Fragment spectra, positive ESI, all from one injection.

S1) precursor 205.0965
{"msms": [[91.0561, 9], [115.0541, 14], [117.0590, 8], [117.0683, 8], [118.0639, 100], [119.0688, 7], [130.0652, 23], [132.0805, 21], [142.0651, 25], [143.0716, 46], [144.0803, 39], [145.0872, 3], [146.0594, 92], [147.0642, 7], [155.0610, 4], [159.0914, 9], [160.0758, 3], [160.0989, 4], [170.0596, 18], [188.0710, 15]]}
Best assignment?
Tryptophan, C11H12N2O2, [M+H]+, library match (level 2). SMILES NC(Cc1c[nH]c2ccccc12)C(=O)O. Eluted at 0.8 min.
Assigned peaks: m/z 115.0541 C9H7+ loss of C2H6N2O2 | m/z 118.0639 C8H8N+ (*c1c[nH]c2ccccc12) | m/z 130.0652 C9H8N+ indolylmethyl (quinolinium) | m/z 132.0805 C9H10N+ (*Cc1c[nH]c2ccccc12) | m/z 142.0651 C10H8N+ loss of CH5NO2 | m/z 144.0803 C10H10N+ loss of CH3NO2 | m/z 146.0594 C9H8NO+ loss of C2H5NO | m/z 159.0914 C10H11N2+ tryptophan immonium | m/z 170.0596 C11H8NO+ loss of H2O + NH3 | m/z 188.0710 C11H10NO2+ loss of NH3

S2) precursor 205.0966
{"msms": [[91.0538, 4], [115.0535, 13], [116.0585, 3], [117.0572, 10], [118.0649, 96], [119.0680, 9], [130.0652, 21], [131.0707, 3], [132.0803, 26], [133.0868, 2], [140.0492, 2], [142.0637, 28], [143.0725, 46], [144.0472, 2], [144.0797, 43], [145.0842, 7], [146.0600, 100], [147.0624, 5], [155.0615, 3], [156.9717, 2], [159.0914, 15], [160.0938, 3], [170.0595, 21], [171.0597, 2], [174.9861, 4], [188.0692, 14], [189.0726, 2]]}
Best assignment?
Level 2: Tryptophan | C11H12N2O2 | [M+H]+ | NC(Cc1c[nH]c2ccccc12)C(=O)O. Eluted at 0.9 min.
Assigned peaks: m/z 91.0538 C7H7+ | m/z 115.0535 C9H7+ loss of C2H6N2O2 | m/z 118.0649 C8H8N+ (*c1c[nH]c2ccccc12) | m/z 130.0652 C9H8N+ indolylmethyl (quinolinium) | m/z 132.0803 C9H10N+ (*Cc1c[nH]c2ccccc12) | m/z 143.0725 C10H9N+• | m/z 144.0797 C10H10N+ loss of CH3NO2 | m/z 146.0600 C9H8NO+ loss of C2H5NO | m/z 159.0914 C10H11N2+ tryptophan immonium | m/z 170.0595 C11H8NO+ loss of H2O + NH3 | m/z 188.0692 C11H10NO2+ loss of NH3

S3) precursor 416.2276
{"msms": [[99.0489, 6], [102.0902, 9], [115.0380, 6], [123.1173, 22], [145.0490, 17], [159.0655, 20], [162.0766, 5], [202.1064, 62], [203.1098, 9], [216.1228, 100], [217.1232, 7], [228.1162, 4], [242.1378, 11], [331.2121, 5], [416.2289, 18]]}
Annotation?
C20H34NO8+; most likely C20H33NO8 as [M+H]+. No structure assigned. Eluted at 2.9 min.
Possible structures for C20H33NO8 [M+H]+ (probability): COC(=O)CCC(=O)OCCN1C(C)(C)CC(OC(=O)CCC(=O)O)CC1(C)C (in silico), p=17% | something else, p=83%
Assigned peaks: m/z 102.0902 C5H12NO+ | m/z 115.0380 C5H7O3+ | m/z 123.1173 C9H15+ | m/z 145.0490 C6H9O4+ | m/z 159.0655 C7H11O4+ | m/z 162.0766 C6H12NO4+ | m/z 202.1064 C9H16NO4+ | m/z 216.1228 C10H18NO4+ | m/z 242.1378 C12H20NO4+ | m/z 331.2121 C17H31O6+ loss of C3H3NO2 | m/z 416.2289 C20H34NO8+ precursor

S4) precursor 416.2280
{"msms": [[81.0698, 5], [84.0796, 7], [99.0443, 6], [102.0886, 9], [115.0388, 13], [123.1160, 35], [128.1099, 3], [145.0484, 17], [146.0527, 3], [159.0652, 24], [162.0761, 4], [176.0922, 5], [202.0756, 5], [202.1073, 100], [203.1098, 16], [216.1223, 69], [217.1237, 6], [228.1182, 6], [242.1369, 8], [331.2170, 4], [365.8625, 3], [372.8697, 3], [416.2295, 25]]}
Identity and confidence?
C20H34NO8+; most likely C20H33NO8 as [M+H]+. No structure assigned. Eluted at 2.9 min.
Assigned peaks: m/z 81.0698 C6H9+ | m/z 84.0796 C5H10N+ | m/z 99.0443 C5H7O2+ | m/z 115.0388 C5H7O3+ | m/z 123.1160 C9H15+ | m/z 145.0484 C6H9O4+ | m/z 159.0652 C7H11O4+ | m/z 162.0761 C6H12NO4+ | m/z 176.0922 C7H14NO4+ | m/z 202.1073 C9H16NO4+ | m/z 216.1223 C10H18NO4+ | m/z 416.2295 C20H34NO8+ precursor

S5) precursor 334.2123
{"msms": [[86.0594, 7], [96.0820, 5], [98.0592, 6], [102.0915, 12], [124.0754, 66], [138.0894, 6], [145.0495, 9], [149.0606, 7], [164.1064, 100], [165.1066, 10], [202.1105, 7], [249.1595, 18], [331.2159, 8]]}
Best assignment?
C18H28N3O3+; most likely C18H27N3O3 as [M+H]+. No structure assigned. Eluted at 3.0 min.
Possible structures for C18H27N3O3 [M+H]+ (probability): O=C1CCCN1C=CCC(CCN1CCCC1=O)N1CCCC1=O (in silico), p=7% | O=C1CCCN1C1CC(N2CCCC2=O)CC(N2CCCC2=O)C1 (in silico), p=3% | something else, p=90%
Assigned peaks: m/z 86.0594 C4H8NO+ | m/z 98.0592 C5H8NO+ | m/z 102.0915 C5H12NO+ | m/z 124.0754 C7H10NO+ | m/z 164.1064 C10H14NO+ | m/z 249.1595 C14H21N2O2+ loss of C4H7NO

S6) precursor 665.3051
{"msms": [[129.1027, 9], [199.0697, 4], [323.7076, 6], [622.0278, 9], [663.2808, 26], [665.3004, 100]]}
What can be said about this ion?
No confident match or formula. Eluted at 3.8 min.

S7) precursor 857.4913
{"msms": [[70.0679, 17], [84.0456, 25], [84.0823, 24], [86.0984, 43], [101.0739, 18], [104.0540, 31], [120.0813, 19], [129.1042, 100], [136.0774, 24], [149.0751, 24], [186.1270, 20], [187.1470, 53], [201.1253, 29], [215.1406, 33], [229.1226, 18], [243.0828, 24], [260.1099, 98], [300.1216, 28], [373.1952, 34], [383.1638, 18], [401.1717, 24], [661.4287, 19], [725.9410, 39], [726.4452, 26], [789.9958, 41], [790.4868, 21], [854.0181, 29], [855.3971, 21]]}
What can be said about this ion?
Not annotated. Eluted at 4.0 min.

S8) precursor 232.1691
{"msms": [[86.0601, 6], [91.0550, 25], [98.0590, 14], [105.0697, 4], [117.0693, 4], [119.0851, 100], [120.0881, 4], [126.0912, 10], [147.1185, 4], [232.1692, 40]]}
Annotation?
C15H22NO+; most likely C15H21NO as [M+H]+. No structure assigned. Class: Benzene and substituted derivatives. Eluted at 5.4 min.
Assigned peaks: m/z 86.0601 C4H8NO+ | m/z 91.0550 C7H7+ | m/z 98.0590 C5H8NO+ | m/z 119.0851 C9H11+ | m/z 126.0912 C7H12NO+ | m/z 232.1692 C15H22NO+ precursor

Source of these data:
Organism: Mus musculus
MS platform: impact
Study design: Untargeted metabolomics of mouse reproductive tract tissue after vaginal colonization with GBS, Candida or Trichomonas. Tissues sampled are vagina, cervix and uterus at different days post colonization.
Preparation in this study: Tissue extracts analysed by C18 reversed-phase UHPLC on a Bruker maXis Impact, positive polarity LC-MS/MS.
Sample: method: C18 RP-UHPLC positive maXis Impact; material: uterus; treatment: Candida colonization
Repository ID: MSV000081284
